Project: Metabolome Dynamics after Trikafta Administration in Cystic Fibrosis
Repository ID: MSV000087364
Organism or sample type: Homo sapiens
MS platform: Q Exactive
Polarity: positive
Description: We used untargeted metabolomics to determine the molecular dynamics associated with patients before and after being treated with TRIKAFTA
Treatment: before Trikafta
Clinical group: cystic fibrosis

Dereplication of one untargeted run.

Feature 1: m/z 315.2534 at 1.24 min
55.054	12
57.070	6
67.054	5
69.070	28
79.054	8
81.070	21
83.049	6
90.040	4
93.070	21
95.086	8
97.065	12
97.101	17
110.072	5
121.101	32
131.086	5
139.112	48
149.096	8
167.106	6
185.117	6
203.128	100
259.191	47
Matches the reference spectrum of Dibutyl sebacate. Formula C18H34O4, ion [M+H]+, structure CCCCOC(=O)CCCCCCCCC(=O)OCCCC. (Lipids and lipid-like molecules > Fatty Acyls).
Assigned peaks: m/z 55.054 C4H7+; m/z 57.070 C4H9+; m/z 67.054 C5H7+; m/z 69.070 C5H9+; m/z 79.054 C6H7+; m/z 81.070 C6H9+; m/z 83.049 C5H7O+; m/z 93.070 C7H9+; m/z 95.086 C7H11+; m/z 97.065 C6H9O+; m/z 97.101 C7H13+; m/z 121.101 C9H13+ (loss of C9H22O4); m/z 131.086 C10H11+ (loss of C8H24O4); m/z 139.112 C9H15O+ (loss of C9H20O3); m/z 149.096 C10H13O+ (loss of C8H22O3); m/z 185.117 C10H17O3+ (loss of C8H18O); m/z 203.128 C10H19O4+ (loss of C8H16); m/z 259.191 C14H27O4+ (loss of C4H8)

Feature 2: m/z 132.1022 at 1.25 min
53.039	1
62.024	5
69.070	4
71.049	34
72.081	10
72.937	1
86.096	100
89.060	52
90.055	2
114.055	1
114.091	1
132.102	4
Ion formula C6H14NO2+; adduct and structure open. Likely class: Carboxylic acids and derivatives. Possibly formed in the source. Estimated probability 1.00.
Assigned peaks: m/z 62.024 CH4NO2+ (loss of C5H10); m/z 71.049 C4H7O+ (loss of C2H7NO); m/z 72.081 C4H10N+ (loss of C2H4O2); m/z 86.096 C5H12N+ (loss of CH2O2); m/z 89.060 C4H9O2+ (loss of C2H5N); m/z 132.102 C6H14NO2+ (precursor)

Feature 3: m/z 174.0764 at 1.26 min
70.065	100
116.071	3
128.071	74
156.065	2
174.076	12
C7H12NO4+; most likely C7H11NO4 as [M+H]+. No structure assigned. Likely class: Carboxylic acids and derivatives. Estimated probability 0.93.
Assigned peaks: m/z 70.065 C4H8N+ (loss of C3H4O4); m/z 128.071 C6H10NO2+ (loss of CH2O2); m/z 174.076 C7H12NO4+ (precursor)

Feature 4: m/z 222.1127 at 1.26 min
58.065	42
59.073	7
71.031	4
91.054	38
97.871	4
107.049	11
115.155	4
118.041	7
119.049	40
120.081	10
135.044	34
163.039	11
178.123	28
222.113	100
Ion formula C12H16NO3+; adduct and structure open. Estimated probability 1.00.
Assigned peaks: m/z 58.065 C3H8N+ (loss of C9H8O3); m/z 91.054 C7H7+ (loss of C5H9NO3); m/z 107.049 C7H7O+ (loss of C5H9NO2); m/z 118.041 C8H6O+•; m/z 119.049 C8H7O+ (loss of C4H9NO2); m/z 120.081 C8H10N+ (loss of C4H6O3); m/z 135.044 C8H7O2+ (loss of C4H9NO); m/z 163.039 C9H7O3+ (loss of C3H9N); m/z 178.123 C11H16NO+ (loss of CO2); m/z 222.113 C12H16NO3+ (precursor)

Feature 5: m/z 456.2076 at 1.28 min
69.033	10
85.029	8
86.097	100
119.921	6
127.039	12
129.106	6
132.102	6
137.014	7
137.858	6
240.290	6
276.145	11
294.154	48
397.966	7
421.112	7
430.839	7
C18H34NO12+; most likely C18H33NO12 as [M+H]+. No structure assigned. Estimated probability 0.93.
Assigned peaks: m/z 69.033 C4H5O+; m/z 85.029 C4H5O2+; m/z 86.097 C5H12N+; m/z 127.039 C6H7O3+; m/z 132.102 C6H14NO2+; m/z 276.145 C12H22NO6+ (loss of C6H12O6); m/z 294.154 C12H24NO7+ (loss of C6H10O5)
Chance of each structure for C18H33NO12 [M+H]+: CC(C)CC(N)C(=O)OC1C(OC2(CO)OC(CO)C(O)C2O)OC(CO)C(O)C1O (in silico) (12%); CCC(C)C(N)C(=O)OCC1OC(OC2(CO)OC(CO)C(O)C2O)C(O)C(O)C1O (4%); CC(C)CC(N)C(=O)OCC1OC(OC2(CO)OC(CO)C(O)C2O)C(O)C(O)C1O (3%); CCC(C)C(N)C(=O)OC1C(OC2(CO)OC(CO)C(O)C2O)OC(CO)C(O)C1O (in silico) (3%); not listed (78%)
